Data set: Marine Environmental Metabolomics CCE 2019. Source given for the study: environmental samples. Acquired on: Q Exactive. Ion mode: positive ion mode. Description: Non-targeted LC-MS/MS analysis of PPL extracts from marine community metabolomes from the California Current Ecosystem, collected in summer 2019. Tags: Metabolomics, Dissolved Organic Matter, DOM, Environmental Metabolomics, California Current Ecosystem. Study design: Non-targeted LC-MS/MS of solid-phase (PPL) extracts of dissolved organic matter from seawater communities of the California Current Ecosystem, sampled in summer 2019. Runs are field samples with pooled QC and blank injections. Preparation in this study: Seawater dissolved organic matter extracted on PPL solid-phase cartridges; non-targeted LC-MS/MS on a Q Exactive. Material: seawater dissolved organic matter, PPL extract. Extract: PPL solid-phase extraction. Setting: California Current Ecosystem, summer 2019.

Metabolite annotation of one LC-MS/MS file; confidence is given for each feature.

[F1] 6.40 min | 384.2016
229.1225 25
243.1380 27 C16H19O2+ (C3H11NO5 lost)
257.1536 24 C17H21O2+ (C2H9NO5 lost)
285.1486 34 C18H21O3+ (CH9NO4 lost)
289.1436 37 C17H21O4+ (C2H9NO3 lost)
303.1590 67
307.1543 23 C17H23O5+ (C2H7NO2 lost)
321.1330 31
321.1700 46 C18H25O5+ (CH5NO2 lost)
331.1540 58
349.1271 40
349.1647 100 C19H25O6+ (H2O + NH3 lost)
367.1372 29
367.1752 65 C19H27O7+ (NH3 lost)
-> C19H30NO7+; most likely C19H26O7 as [M+NH4]+. No structure assigned. (p = 0.98)

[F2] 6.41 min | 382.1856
115.0757 32 C6H11O2+
241.1223 24 C16H17O2+ (C3H11NO5 lost)
259.1335 23 C16H19O3+ (C3H9NO4 lost)
273.1492 23 C17H21O3+ (C2H7NO4 lost)
287.1281 27 C17H19O4+ (C2H9NO3 lost)
301.1440 56 C18H21O4+ (CH7NO3 lost)
301.1800 23
319.1545 58 C18H23O5+ (CH5NO2 lost)
329.1387 58 C19H21O5+ (2 H2O + NH3 lost)
329.1754 34
347.1493 100 C19H23O6+ (H2O + NH3 lost)
347.1865 49
365.1600 98 C19H25O7+ (NH3 lost)
365.1975 28
-> C19H28NO7+; most likely C19H24O7 as [M+NH4]+. No structure assigned. (p = 0.94)

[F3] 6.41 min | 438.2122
297.1489 22 C19H21O3+ (C3H11NO5 lost)
311.1645 25 C20H23O3+ (C2H9NO5 lost)
315.1597 21 C19H23O4+ (C3H9NO4 lost)
325.1436 21 C20H21O4+ (C2H11NO4 lost)
329.1752 24 C20H25O4+ (C2H7NO4 lost)
339.1595 33 C21H23O4+ (CH9NO4 lost)
343.1542 29 C20H23O5+ (C2H9NO3 lost)
357.1703 64 C21H25O5+ (CH7NO3 lost)
361.1658 22 C20H25O6+ (C2H7NO2 lost)
367.1539 23
375.1812 45 C21H27O6+ (CH5NO2 lost)
385.1649 50 C22H25O6+ (2 H2O + NH3 lost)
403.1758 100 C22H27O7+ (H2O + NH3 lost)
421.1902 66
-> C22H32NO8+; most likely C22H28O8 as [M+NH4]+. No structure assigned. (p = 0.94)

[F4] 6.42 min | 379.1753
171.1170 34 C13H15+
227.1429 34 C16H19O+ (C4H8O6 lost)
241.1204 36
255.1382 49 C17H19O2+ (C3H8O5 lost)
269.1537 51 C18H21O2+ (C2H6O5 lost)
273.1490 43 C17H21O3+ (C3H6O4 lost)
283.1331 36 C18H19O3+ (C2H8O4 lost)
297.1487 55 C19H21O3+ (CH6O4 lost)
301.1440 42 C18H21O4+ (C2H6O3 lost)
315.1595 83 C19H23O4+ (CH2O2 + H2O lost)
333.1702 54 C19H25O5+ (CH2O2 lost)
343.1541 66 C20H23O5+ (2 H2O lost)
361.1649 99 C20H25O6+ (H2O lost)
379.1755 100 precursor
-> Ion formula C20H27O7+; adduct and structure open. (p = 1.00)

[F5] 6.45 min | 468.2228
81.0342 100 C5H5O+
141.0547 55 C7H9O3+
218.9575 41
219.9607 39
341.1747 39 C21H25O4+ (C2H9NO5 lost)
355.1544 45 C21H23O5+ (C2H11NO4 lost)
369.1694 52
373.1649 46 C21H25O6+ (C2H9NO3 lost)
387.1817 67 C22H27O6+ (CH7NO3 lost)
391.1776 38 C21H27O7+ (C2H7NO2 lost)
405.1960 42
415.1744 85
433.1881 100 C23H29O8+ (H2O + NH3 lost)
451.2043 56
-> C23H34NO9+; most likely C23H30O9 as [M+NH4]+. No structure assigned. (p = 0.95)

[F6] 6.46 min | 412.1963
271.1334 26 C17H19O3+ (C3H11NO5 lost)
285.1490 25 C18H21O3+ (C2H9NO5 lost)
299.1283 29 C18H19O4+ (C2H11NO4 lost)
303.1594 26 C18H23O4+ (C2H7NO4 lost)
313.1435 31 C19H21O4+ (CH9NO4 lost)
317.1385 35 C18H21O5+ (C2H9NO3 lost)
331.1542 55 C19H23O5+ (CH7NO3 lost)
335.1493 22 C18H23O6+ (C2H7NO2 lost)
345.1337 23 C19H21O6+ (CH9NO2 lost)
349.1647 47 C19H25O6+ (CH5NO2 lost)
359.1490 46 C20H23O6+ (2 H2O + NH3 lost)
363.1441 27 C19H23O7+ (CH7NO lost)
377.1597 100 C20H25O7+ (H2O + NH3 lost)
395.1699 53
-> C20H30NO8+; most likely C20H26O8 as [M+NH4]+. No structure assigned. (p = 0.97)

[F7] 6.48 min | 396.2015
255.1382 23 C17H19O2+ (C3H11NO5 lost)
269.1541 21 C18H21O2+ (C2H9NO5 lost)
283.1332 19 C18H19O3+ (C2H11NO4 lost)
297.1489 26 C19H21O3+ (CH9NO4 lost)
301.1441 29 C18H21O4+ (C2H9NO3 lost)
315.1596 58 C19H23O4+ (CH7NO3 lost)
319.1546 20 C18H23O5+ (C2H7NO2 lost)
333.1332 27
333.1704 45 C19H25O5+ (CH5NO2 lost)
343.1547 50 C20H23O5+ (2 H2O + NH3 lost)
361.1272 30
361.1652 100 C20H25O6+ (H2O + NH3 lost)
379.1369 26
379.1759 77 C20H27O7+ (NH3 lost)
-> C20H30NO7+; most likely C20H26O7 as [M+NH4]+. No structure assigned. (p = 0.98)

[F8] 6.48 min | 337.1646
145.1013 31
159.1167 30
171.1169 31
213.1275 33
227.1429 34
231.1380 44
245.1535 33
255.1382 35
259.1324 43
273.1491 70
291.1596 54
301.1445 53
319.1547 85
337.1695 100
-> No annotation.

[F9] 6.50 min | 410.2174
301.1434 31 C18H21O4+ (C3H11NO3 lost)
311.1642 33 C20H23O3+ (CH9NO4 lost)
315.1227 32 C18H19O5+ (C3H13NO2 lost)
315.1595 42 C19H23O4+ (C2H9NO3 lost)
329.1382 38
329.1750 63 C20H25O4+ (CH7NO3 lost)
347.1489 51
347.1865 31 C20H27O5+ (CH5NO2 lost)
357.1323 27
357.1702 52 C21H25O5+ (2 H2O + NH3 lost)
375.1427 80
375.1812 100 C21H27O6+ (H2O + NH3 lost)
393.1534 67
393.1917 64 C21H29O7+ (NH3 lost)
-> C21H32NO7+; most likely C21H28O7 as [M+NH4]+. No structure assigned. (p = 0.97)

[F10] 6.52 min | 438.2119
283.1692 21
297.1488 28 C19H21O3+ (C3H11NO5 lost)
311.1646 27 C20H23O3+ (C2H9NO5 lost)
315.1597 21 C19H23O4+ (C3H9NO4 lost)
325.1440 24 C20H21O4+ (C2H11NO4 lost)
329.1753 27 C20H25O4+ (C2H7NO4 lost)
339.1593 40 C21H23O4+ (CH9NO4 lost)
343.1547 36 C20H23O5+ (C2H9NO3 lost)
357.1697 57 C21H25O5+ (CH7NO3 lost)
375.1810 49 C21H27O6+ (CH5NO2 lost)
385.1643 61
385.2031 23
403.1760 100 C22H27O7+ (H2O + NH3 lost)
421.1899 64
-> C22H32NO8+; most likely C22H28O8 as [M+NH4]+. No structure assigned. (p = 0.97)

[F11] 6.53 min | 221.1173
83.0497 14 C5H7O+ (C8H10O2 lost)
85.0290 37 C4H5O2+ (C9H12O lost)
105.0704 4 C8H9+ (C5H8O3 lost)
133.1012 6 C10H13+ (C3H4O3 lost)
137.0598 5 C8H9O2+ (C5H8O lost)
137.0961 27 C9H13O+ (C4H4O2 lost)
161.0961 100 C11H13O+ (C2H4O2 lost)
163.0754 14 C10H11O2+ (C3H6O lost)
165.0547 54 C9H9O3+ (C4H8 lost)
175.1118 5 C12H15O+ (CH2O2 lost)
178.1225 5
179.1066 5 C11H15O2+ (C2H2O lost)
203.1066 47 C13H15O2+ (H2O lost)
221.1165 21 precursor
-> Ion formula C13H17O3+; adduct and structure open. (p = 1.00)

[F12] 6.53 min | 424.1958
283.1334 27 C18H19O3+ (C3H11NO5 lost)
311.1285 24 C19H19O4+ (C2H11NO4 lost)
315.1599 31 C19H23O4+ (C2H7NO4 lost)
325.1437 26 C20H21O4+ (CH9NO4 lost)
329.1388 32 C19H21O5+ (C2H9NO3 lost)
343.1543 60 C20H23O5+ (CH7NO3 lost)
343.1913 32
361.1650 49 C20H25O6+ (CH5NO2 lost)
371.1487 44
371.1871 33
375.1443 25 C20H23O7+ (CH7NO lost)
389.1595 100 C21H25O7+ (H2O + NH3 lost)
389.1983 36
407.1651 69
-> C21H30NO8+; most likely C21H26O8 as [M+NH4]+. No structure assigned. (p = 0.95)

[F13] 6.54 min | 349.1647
119.0858 30 C9H11+
157.1013 35 C12H13+ (C7H12O6 lost)
171.1168 30 C13H15+ (C6H10O6 lost)
229.1219 32
243.1378 44 C16H19O2+ (C3H6O4 lost)
257.1536 51 C17H21O2+ (C2H4O4 lost)
267.1382 33 C18H19O2+ (CH6O4 lost)
271.1336 35 C17H19O3+ (C2H6O3 lost)
285.1491 74 C18H21O3+ (CH2O2 + H2O lost)
303.1596 69 C18H23O4+ (CH2O2 lost)
313.1436 38 C19H21O4+ (2 H2O lost)
331.1547 74 C19H23O5+ (H2O lost)
331.1913 33
349.1654 100 precursor
-> Ion formula C19H25O6+; adduct and structure open. (p = 1.00)

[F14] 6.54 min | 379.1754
171.1169 47 C13H15+
241.1225 45 C16H17O2+ (C4H10O5 lost)
255.1385 72 C17H19O2+ (C3H8O5 lost)
269.1537 47 C18H21O2+ (C2H6O5 lost)
283.1331 51 C18H19O3+ (C2H8O4 lost)
287.1643 47 C18H23O3+ (C2H4O4 lost)
297.1486 51 C19H21O3+ (CH6O4 lost)
301.1433 57
315.1595 92 C19H23O4+ (CH2O2 + H2O lost)
333.1699 54 C19H25O5+ (CH2O2 lost)
343.1539 75
361.1650 100 C20H25O6+ (H2O lost)
362.1634 50
379.1754 89 precursor
-> C20H27O7+; most likely C20H26O7 as [M+H]+. No structure assigned. (p = 0.92)

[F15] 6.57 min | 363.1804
81.0706 33 C6H9+
157.1013 32 C12H13+
171.1170 32 C13H15+ (C7H12O6 lost)
225.1273 30 C16H17O+ (C4H10O5 lost)
243.1374 29
257.1536 37 C17H21O2+ (C3H6O4 lost)
271.1700 32 C18H23O2+ (C2H4O4 lost)
285.1493 38 C18H21O3+ (C2H6O3 lost)
299.1647 60 C19H23O3+ (CH2O2 + H2O lost)
317.1389 33 C18H21O5+ (C2H6O lost)
317.1759 40 C19H25O4+ (CH2O2 lost)
327.1597 53 C20H23O4+ (2 H2O lost)
345.1709 68 C20H25O5+ (H2O lost)
363.1821 100 precursor
-> Ion formula C20H27O6+; adduct and structure open. (p = 1.00)

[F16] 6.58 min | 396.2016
255.1384 20 C17H19O2+ (C3H11NO5 lost)
269.1539 25 C18H21O2+ (C2H9NO5 lost)
283.1331 21 C18H19O3+ (C2H11NO4 lost)
287.1642 24 C18H23O3+ (C2H7NO4 lost)
297.1490 33 C19H21O3+ (CH9NO4 lost)
301.1437 33 C18H21O4+ (C2H9NO3 lost)
315.1594 61 C19H23O4+ (CH7NO3 lost)
319.1545 26 C18H23O5+ (C2H7NO2 lost)
333.1701 51 C19H25O5+ (CH5NO2 lost)
343.1544 53 C20H23O5+ (2 H2O + NH3 lost)
347.1495 25 C19H23O6+ (CH7NO lost)
361.1270 26
361.1651 100 C20H25O6+ (H2O + NH3 lost)
379.1758 85 C20H27O7+ (NH3 lost)
-> C20H30NO7+; most likely C20H26O7 as [M+NH4]+. No structure assigned. (p = 0.99)

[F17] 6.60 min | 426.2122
285.1490 27 C18H21O3+ (C3H11NO5 lost)
299.1646 30 C19H23O3+ (C2H9NO5 lost)
313.1437 33 C19H21O4+ (C2H11NO4 lost)
327.1594 36 C20H23O4+ (CH9NO4 lost)
331.1544 37 C19H23O5+ (C2H9NO3 lost)
345.1700 65 C20H25O5+ (CH7NO3 lost)
349.1654 27 C19H25O6+ (C2H7NO2 lost)
359.1494 36 C20H23O6+ (CH9NO2 lost)
363.1807 43 C20H27O6+ (CH5NO2 lost)
373.1648 60 C21H25O6+ (2 H2O + NH3 lost)
377.1606 32 C20H25O7+ (CH7NO lost)
391.1360 28
391.1755 100 C21H27O7+ (H2O + NH3 lost)
409.1905 52
-> C21H32NO8+; most likely C21H28O8 as [M+NH4]+. No structure assigned. (p = 0.96)

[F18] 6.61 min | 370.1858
229.1223 31 C15H17O2+ (C3H11NO5 lost)
247.1331 25 C15H19O3+ (C3H9NO4 lost)
261.1487 26 C16H21O3+ (C2H7NO4 lost)
275.1278 35 C16H19O4+ (C2H9NO3 lost)
289.1439 51 C17H21O4+ (CH7NO3 lost)
289.1797 25
293.1385 30 C16H21O5+ (C2H7NO2 lost)
307.1541 71 C17H23O5+ (CH5NO2 lost)
317.1383 42
317.1752 31
321.1334 27 C17H21O6+ (CH7NO lost)
335.1490 100 C18H23O6+ (H2O + NH3 lost)
335.1857 44
353.1595 74 C18H25O7+ (NH3 lost)
-> C18H28NO7+; most likely C18H24O7 as [M+NH4]+. No structure assigned. (p = 0.99)

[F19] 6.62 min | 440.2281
299.1281 35
327.1596 39 C20H23O4+ (C2H11NO4 lost)
341.1747 49
345.1330 48
345.1704 42 C20H25O5+ (C2H9NO3 lost)
359.1481 44
359.1859 77 C21H27O5+ (CH7NO3 lost)
369.1697 36 C22H25O5+ (H9NO3 lost)
377.1588 47
387.1805 91 C22H27O6+ (2 H2O + NH3 lost)
405.1527 68
405.1920 100 C22H29O7+ (H2O + NH3 lost)
423.1624 48
423.2030 49 C22H31O8+ (NH3 lost)
-> C22H34NO8+; most likely C22H30O8 as [M+NH4]+. No structure assigned. (p = 0.96)

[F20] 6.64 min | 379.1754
157.1015 36 C12H13+
173.0964 35
213.1276 36 C15H17O+ (C5H10O6 lost)
255.1382 42 C17H19O2+ (C3H8O5 lost)
269.1538 36 C18H21O2+ (C2H6O5 lost)
287.1647 39 C18H23O3+ (C2H4O4 lost)
297.1489 43 C19H21O3+ (CH6O4 lost)
301.1440 49 C18H21O4+ (C2H6O3 lost)
315.1595 67 C19H23O4+ (CH2O2 + H2O lost)
333.1702 47 C19H25O5+ (CH2O2 lost)
343.1547 55 C20H23O5+ (2 H2O lost)
361.1652 84 C20H25O6+ (H2O lost)
362.1636 33
379.1753 100 precursor
-> Ion formula C20H27O7+; adduct and structure open. (p = 1.00)
